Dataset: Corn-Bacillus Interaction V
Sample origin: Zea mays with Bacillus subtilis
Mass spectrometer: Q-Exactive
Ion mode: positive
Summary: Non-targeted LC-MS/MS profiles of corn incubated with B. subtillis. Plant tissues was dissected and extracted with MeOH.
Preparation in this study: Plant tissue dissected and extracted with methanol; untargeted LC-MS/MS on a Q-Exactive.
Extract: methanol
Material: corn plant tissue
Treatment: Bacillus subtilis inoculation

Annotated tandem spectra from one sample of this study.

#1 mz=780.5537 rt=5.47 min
86.0965	148	C5H12N+
124.9999	56	C2H6O4P+
146.9818	100
184.0734	999	C5H15NO4P+
185.0769	48
597.4855	36
Annotation?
C44H79NO8P+; most likely C44H78NO8P as [M+H]+. No structure assigned. (p = 0.98)

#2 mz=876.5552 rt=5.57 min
79.0545	94	C6H7+
81.0701	498	C6H9+
83.0857	117	C6H11+
91.0552	55	C7H7+
93.0700	155	C7H9+
95.0856	405	C7H11+
97.1022	68	C7H13+
105.0710	56
107.0854	90	C8H11+
109.1012	185	C8H13+
119.0868	66
121.1013	129	C9H13+
123.1167	123	C9H15+
133.1028	95
135.1185	72
149.1346	58
161.1347	61
175.1506	48
184.0734	82
263.2405	57
286.9903	272
447.3556	51
573.4989	55	C34H70O4P+
575.5024	143	C37H67O4+
598.5033	60	C35H68NO6+
599.5029	999	C39H67O4+
600.5062	449
601.5126	108
Which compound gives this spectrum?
[M+NH4]+ of PI 36:4, C45H79O13P (rule-based lipid annotation).

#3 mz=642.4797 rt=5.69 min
83.0862	41	C6H11+
85.1012	238	C6H13+
87.0449	126	C4H7O2+
89.0598	999	C4H9O2+
97.1021	33
111.1178	30
117.0550	33
117.0924	142
131.0711	38
133.0862	454	C6H13O3+
177.1121	185	C8H17O4+
205.1100	169	C12H15NO2+•
271.2669	37
447.3534	59
559.5431	32
What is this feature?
C32H68NO11+; most likely C32H64O11 as [M+NH4]+. No structure assigned. Class: Carboxylic acids and derivatives. (p = 0.95)

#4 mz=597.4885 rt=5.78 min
79.0545	400	C6H7+
81.0701	999	C6H9+
83.0857	191	C6H11+
89.0598	161
91.0543	207	C7H7+
93.0700	510	C7H9+
95.0856	861	C7H11+
97.0650	53	C6H9O+
97.1021	105	C7H13+
105.0700	200	C8H9+
107.0855	326	C8H11+
109.1014	377	C8H13+
119.0856	200	C9H11+
121.1013	271	C9H13+
123.1166	185	C9H15+
131.0871	93
133.0875	98
133.1012	181	C10H13+
135.1167	244	C10H15+
147.1171	134	C11H15+
149.1344	127
161.1346	111
163.1502	72
175.1491	52	C13H19+
261.2249	80
263.2415	123
447.3543	106
597.4905	585	precursor
What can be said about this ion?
Ion formula C39H65O4+; adduct and structure open. (p = 1.00)

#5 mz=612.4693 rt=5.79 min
83.0861	62	C6H11+
85.1014	277	C6H13+
87.0446	83	C4H7O2+
89.0598	999	C4H9O2+
90.0640	47
95.0860	40	C7H11+
97.1021	68	C7H13+
109.1026	38
117.0923	77
123.9867	34
133.0859	656	C6H13O3+
134.0907	33
177.1148	193	C11H15NO+•
205.1102	157	C12H15NO2+•
221.1415	66
283.2852	54
311.3188	43
371.2330	75
566.5803	49
580.5688	38
612.4774	169
Annotation?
C31H66NO10+; most likely C31H62O10 as [M+NH4]+. No structure assigned. (p = 0.80)

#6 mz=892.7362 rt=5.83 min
79.0544	457	C6H7+
81.0700	654	C6H9+
83.0864	166	C6H11+
91.0543	254	C7H7+
93.0699	744	C7H9+
95.0856	805	C7H11+
105.0701	227	C8H9+
107.0855	406	C8H11+
109.1012	382	C8H13+
119.0858	269	C9H11+
121.1012	457	C9H13+
123.1181	154
131.0871	153
133.1029	253
135.1170	300	C10H15+
145.1034	177
147.1170	208	C11H15+
149.1324	210	C11H17+
161.1348	147
173.1339	111
261.2222	219	C18H29O+
447.3535	180
539.2413	629
540.2538	168
595.4724	490	C39H63O4+
596.4749	385
597.4867	999	C39H65O4+
598.4920	483
Annotation?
Lipid: TG 54:8 (C57H94O6, [M+NH4]+).

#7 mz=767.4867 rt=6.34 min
81.0708	75	C6H9+
95.0866	58
195.0029	999	C3H9NaO6P+
198.9747	114
573.4987	58
595.4796	68
767.4832	127	precursor
Identity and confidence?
C40H73NaO10P+; most likely C40H73O10P as [M+Na]+. No structure assigned. (p = 0.95)

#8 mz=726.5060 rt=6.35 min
79.0544	173	C6H7+
81.0700	389	C6H9+
83.0857	63	C6H11+
91.0542	102	C7H7+
93.0699	260	C7H9+
95.0855	344	C7H11+
97.1013	52	C7H13+
105.0699	80	C8H9+
107.0855	158	C8H11+
109.1013	172	C8H13+
112.9996	49
119.0857	98	C9H11+
121.1012	181	C9H13+
123.1168	81	C9H15+
131.0873	48
133.1013	89	C10H13+
135.1168	119	C10H15+
147.1167	57	C11H15+
149.1326	67	C11H17+
169.0263	116
263.2372	55	C18H31O+
337.2727	44
447.3483	60	C28H47O4+
597.4877	999
598.4913	530	C33H70NNaO4P+
599.4997	272	C37H68NaO4+
658.5735	122
659.5800	45
Identity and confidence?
Ion formula C38H74NNaO8P+; adduct and structure open. This ion alone may not settle the call. (p = 0.94)

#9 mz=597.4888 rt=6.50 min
79.0544	360	C6H7+
81.0701	999	C6H9+
82.0740	43
83.0864	152	C6H11+
89.0606	180
91.0551	162	C7H7+
93.0699	430	C7H9+
95.0856	883	C7H11+
97.0653	42	C6H9O+
97.1022	85	C7H13+
105.0713	154
107.0855	322	C8H11+
109.1012	358	C8H13+
119.0870	196
121.1028	342
123.1180	193
131.0866	51
133.0870	62
133.1030	169
135.1187	173
147.1180	77
149.1339	53
161.1338	67
163.1505	48
263.2398	78
424.3765	42
447.3557	160
597.4886	569	precursor
Best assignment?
Ion formula C39H65O4+; adduct and structure open. (p = 1.00)

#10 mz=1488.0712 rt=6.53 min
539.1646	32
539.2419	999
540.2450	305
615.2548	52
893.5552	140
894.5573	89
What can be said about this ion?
Not annotated.

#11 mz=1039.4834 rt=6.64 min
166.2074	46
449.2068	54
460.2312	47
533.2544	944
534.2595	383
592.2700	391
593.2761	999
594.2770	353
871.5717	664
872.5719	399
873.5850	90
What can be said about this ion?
Not annotated.

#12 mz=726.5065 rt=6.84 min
79.0545	187	C6H7+
81.0701	423	C6H9+
83.0856	77	C6H11+
91.0542	105	C7H7+
93.0699	286	C7H9+
95.0856	427	C7H11+
105.0711	79
107.0856	152	C8H11+
109.1012	185	C8H13+
112.9999	51
119.0870	89
121.1012	237	C9H13+
123.1168	85	C9H15+
131.0873	49
133.1012	103	C10H13+
135.1169	137	C10H15+
147.1186	74
149.1329	67	C11H17+
161.1327	82	C12H17+
163.1503	39
169.0286	112
175.1507	44
261.2209	53	C18H29O+
263.2410	63
447.3474	53
597.4877	999
598.4913	555	C33H70NNaO4P+
599.4995	224	C37H68NaO4+
What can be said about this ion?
Ion formula C38H74NNaO8P+; adduct and structure open. This ion alone may not settle the call. (p = 0.94)
